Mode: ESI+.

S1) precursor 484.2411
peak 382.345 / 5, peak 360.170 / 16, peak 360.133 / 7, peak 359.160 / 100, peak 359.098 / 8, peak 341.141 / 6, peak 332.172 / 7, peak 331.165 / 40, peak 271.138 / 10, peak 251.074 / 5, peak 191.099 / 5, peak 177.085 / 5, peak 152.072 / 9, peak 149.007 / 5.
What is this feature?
Unknown. Retention 3.4 min.

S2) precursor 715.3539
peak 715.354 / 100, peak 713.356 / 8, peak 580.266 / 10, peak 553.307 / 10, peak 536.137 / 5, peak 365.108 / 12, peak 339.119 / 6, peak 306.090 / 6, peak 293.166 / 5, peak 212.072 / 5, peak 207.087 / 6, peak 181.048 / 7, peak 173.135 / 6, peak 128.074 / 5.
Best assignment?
Ion C38H45F2N8O4+; neutral C38H44F2N8O4, RDBE 20; structure open. Retention 4.2 min.
Peak formulas, by exact mass: 715.354 = precursor; 207.087 = C9H11N4O2+

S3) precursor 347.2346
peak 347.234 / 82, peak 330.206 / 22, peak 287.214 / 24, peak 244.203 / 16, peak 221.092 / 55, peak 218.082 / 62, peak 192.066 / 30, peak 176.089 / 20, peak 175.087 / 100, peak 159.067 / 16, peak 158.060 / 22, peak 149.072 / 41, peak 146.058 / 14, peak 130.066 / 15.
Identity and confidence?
Ion C20H31N2O3+, likely [M+H]+ of C20H30N2O3; structure open. Confidence 0.88. Retention 4.8 min.
Peak formulas, by exact mass: 347.234 = precursor; 330.206 = C20H28NO3+ loss of NH3; 221.092 = C11H13N2O3+ loss of C9H18; 218.082 = C12H12NO3+ loss of C8H19N; 192.066 = C10H10NO3+ loss of C10H21N; 175.087 = C10H11N2O+ loss of C10H20O2; 158.060 = C10H8NO+ loss of C10H23NO2; 149.072 = C8H9N2O+ loss of C12H22O2; 130.066 = C9H8N+

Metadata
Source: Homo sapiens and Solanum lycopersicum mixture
MS platform: maXis
Study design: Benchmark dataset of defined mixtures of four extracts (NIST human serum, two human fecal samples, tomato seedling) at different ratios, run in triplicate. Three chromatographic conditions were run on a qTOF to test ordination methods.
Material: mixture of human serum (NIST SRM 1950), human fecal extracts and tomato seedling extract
Serum percent: 0
Extract: 70/30 methanol/water, SPE Oasis HLB
Dataset: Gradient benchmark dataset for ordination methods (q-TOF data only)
